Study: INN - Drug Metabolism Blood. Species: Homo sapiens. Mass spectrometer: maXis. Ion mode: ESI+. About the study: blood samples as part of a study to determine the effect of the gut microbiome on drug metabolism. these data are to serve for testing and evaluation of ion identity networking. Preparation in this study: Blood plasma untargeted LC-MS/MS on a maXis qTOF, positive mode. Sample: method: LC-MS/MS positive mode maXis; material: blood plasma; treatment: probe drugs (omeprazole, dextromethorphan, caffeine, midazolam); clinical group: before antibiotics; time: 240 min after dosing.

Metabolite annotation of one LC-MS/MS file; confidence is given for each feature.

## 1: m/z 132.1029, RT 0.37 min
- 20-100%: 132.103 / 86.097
Likely formula C6H13NO2 ([M+H]+, ion C6H14NO2+). Likely class: Carboxylic acids and derivatives.
Possible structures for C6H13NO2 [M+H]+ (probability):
- Leucine, CC(C)CC(N)C(=O)O: 25%
- Isoleucine, CCC(C)C(N)C(=O)O: 6%
- other: 69%
Peak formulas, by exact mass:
- 86.097 C5H12N+ (loss of CH2O2)
- 132.103 precursor

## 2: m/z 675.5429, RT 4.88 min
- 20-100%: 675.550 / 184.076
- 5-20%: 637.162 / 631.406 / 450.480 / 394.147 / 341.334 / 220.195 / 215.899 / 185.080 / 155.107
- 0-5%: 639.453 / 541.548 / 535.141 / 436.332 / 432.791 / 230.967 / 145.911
SM 32:1;O2, C37H75N2O6P, [M+H]+; sphingomyelin by its class-specific fragments. Sum composition; the individual chains are not resolved.
Peak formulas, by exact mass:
- 155.107 C9H15O2+
- 184.076 C12H10NO+
- 675.550 precursor

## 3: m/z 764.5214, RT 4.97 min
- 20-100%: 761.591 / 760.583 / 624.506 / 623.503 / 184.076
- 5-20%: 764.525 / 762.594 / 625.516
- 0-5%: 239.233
Level 4: C43H75NO8P+.
Peak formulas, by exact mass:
- 184.076 C12H10NO+
- 623.503 C41H67O4+
- 764.525 precursor

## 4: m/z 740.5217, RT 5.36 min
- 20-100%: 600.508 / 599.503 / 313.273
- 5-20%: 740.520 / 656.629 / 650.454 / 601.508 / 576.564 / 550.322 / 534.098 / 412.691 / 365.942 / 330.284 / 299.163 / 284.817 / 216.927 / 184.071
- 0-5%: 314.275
Ion formula C41H75NO8P+; adduct and structure open. Likely class: Glycerophospholipids.
Peak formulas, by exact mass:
- 313.273 C19H37O3+
- 599.503 C39H67O4+
- 650.454 C37H65NO6P+ (loss of C4H10O2)
- 740.520 precursor

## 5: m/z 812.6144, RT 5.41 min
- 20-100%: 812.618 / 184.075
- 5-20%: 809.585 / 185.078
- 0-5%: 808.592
[M+H]+ of PC 38:3, C46H86NO8P.

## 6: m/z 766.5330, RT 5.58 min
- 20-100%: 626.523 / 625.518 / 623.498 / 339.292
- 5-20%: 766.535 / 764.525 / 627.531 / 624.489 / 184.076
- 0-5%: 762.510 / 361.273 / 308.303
Ion formula C43H77NO8P+; adduct and structure open. Likely class: Glycerophospholipids.
Peak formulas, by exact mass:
- 184.076 C12H10NO+
- 361.273 C23H37O3+
- 625.518 C41H69O4+
- 626.523 C37H73NO4P+
- 766.535 precursor

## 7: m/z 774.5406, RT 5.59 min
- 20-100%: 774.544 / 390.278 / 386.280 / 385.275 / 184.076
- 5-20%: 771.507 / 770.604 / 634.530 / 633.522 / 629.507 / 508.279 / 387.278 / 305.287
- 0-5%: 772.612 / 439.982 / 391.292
Ion formula C45H77NO7P+; adduct and structure open. Likely class: Glycerophospholipids.
Peak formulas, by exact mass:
- 305.287 C21H37O+
- 508.279 C27H43NO6P+
- 634.530 C39H73NO3P+
- 774.544 precursor

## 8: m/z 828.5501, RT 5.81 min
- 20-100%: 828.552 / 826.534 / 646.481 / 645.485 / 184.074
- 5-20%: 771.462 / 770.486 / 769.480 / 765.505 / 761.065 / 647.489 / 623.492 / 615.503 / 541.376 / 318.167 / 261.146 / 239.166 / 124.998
Ion formula C46H80NNaO8P+; adduct and structure open. Likely class: Glycerophospholipids. Another ion of the same compound would help confirm this.
Peak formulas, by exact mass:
- 239.166 C14H23O3+
- 769.480 C43H71NaO8P+ (loss of C3H9N)
- 828.552 precursor

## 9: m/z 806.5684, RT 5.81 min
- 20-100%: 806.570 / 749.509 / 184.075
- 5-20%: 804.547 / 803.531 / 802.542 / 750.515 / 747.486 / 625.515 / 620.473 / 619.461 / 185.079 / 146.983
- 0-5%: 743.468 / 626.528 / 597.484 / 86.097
Likely formula C46H80NO8P ([M+H]+, ion C46H81NO8P+). Likely class: Glycerophospholipids.
Peak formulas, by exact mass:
- 86.097 C5H12N+
- 146.983 C4H4O4P+
- 749.509 C43H74O8P+ (loss of C3H7N)
- 806.570 precursor

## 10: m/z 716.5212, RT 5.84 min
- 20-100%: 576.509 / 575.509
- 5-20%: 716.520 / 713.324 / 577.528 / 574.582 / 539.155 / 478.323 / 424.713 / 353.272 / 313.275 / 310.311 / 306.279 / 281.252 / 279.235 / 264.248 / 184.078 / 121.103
Ion formula C39H75NO8P+; adduct and structure open. Likely class: Glycerophospholipids.
Peak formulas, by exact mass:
- 121.103 C9H13+
- 184.078 C12H10NO+
- 279.235 C18H31O2+
- 306.279 C20H36NO+
- 310.311 C20H40NO+
- 313.275 C19H37O3+
- 575.509 C37H67O4+
- 576.509 C33H71NO4P+
- 716.520 precursor

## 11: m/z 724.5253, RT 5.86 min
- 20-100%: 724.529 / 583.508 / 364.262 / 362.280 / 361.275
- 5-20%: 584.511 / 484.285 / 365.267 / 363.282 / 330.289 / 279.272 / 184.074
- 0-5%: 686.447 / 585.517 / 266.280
Ion formula C41H75NO7P+; adduct and structure open. Likely class: Glycerophospholipids.
Peak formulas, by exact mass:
- 361.275 C23H37O3+
- 484.285 C25H43NO6P+
- 583.508 C39H67O3+
- 724.529 precursor

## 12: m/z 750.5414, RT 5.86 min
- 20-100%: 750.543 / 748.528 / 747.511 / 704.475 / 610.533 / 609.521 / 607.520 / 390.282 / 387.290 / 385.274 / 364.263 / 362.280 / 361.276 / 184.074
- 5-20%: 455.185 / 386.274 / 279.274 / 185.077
Ion formula C43H77NO7P+; adduct and structure open. Likely class: Glycerophospholipids.
Peak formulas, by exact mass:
- 387.290 C25H39O3+
- 607.520 C38H72O3P+
- 610.533 C37H73NO3P+
- 750.543 precursor

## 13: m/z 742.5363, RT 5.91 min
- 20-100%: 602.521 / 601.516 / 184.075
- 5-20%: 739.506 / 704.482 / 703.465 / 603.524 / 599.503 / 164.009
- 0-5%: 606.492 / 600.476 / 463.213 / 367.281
Ion formula C41H77NO8P+; adduct and structure open. Likely class: Glycerophospholipids.
Peak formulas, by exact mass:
- 164.009 C4H7NO4P+
- 367.281 C22H39O4+
- 599.503 C39H67O4+
- 600.476 C34H67NO5P+
- 601.516 C39H69O4+

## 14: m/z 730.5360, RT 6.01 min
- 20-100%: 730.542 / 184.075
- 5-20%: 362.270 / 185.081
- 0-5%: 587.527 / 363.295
[M+H]+ of PC 32:2, C40H76NO8P (rule-based lipid annotation).
Peak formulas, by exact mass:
- 362.270 C22H36NO3+
- 730.542 precursor

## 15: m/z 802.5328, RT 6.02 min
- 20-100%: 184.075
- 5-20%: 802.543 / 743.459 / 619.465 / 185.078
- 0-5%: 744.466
Ion formula C44H78NNaO8P+; adduct and structure open. Likely class: Glycerophospholipids.
Peak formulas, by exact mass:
- 743.459 C41H69NaO8P+ (loss of C3H9N)
- 744.466 C40H68NNaO8P+ (loss of C4H10)
- 802.543 precursor

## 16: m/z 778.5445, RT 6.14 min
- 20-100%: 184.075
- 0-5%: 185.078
Likely formula C44H76NO8P ([M+H]+, ion C44H77NO8P+). Likely class: Glycerophospholipids.

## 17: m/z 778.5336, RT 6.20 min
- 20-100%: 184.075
Likely formula C44H76NO8P ([M+H]+, ion C44H77NO8P+). Likely class: Glycerophospholipids.

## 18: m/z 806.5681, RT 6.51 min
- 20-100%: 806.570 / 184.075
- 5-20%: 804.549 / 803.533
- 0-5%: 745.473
Likely formula C46H80NO8P ([M+H]+, ion C46H81NO8P+). Likely class: Glycerophospholipids.

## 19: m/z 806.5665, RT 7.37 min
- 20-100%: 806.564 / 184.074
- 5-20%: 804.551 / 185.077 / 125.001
Likely formula C46H80NO8P ([M+H]+, ion C46H81NO8P+). Likely class: Glycerophospholipids.
Peak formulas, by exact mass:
- 125.001 C2H6O4P+
- 806.564 precursor
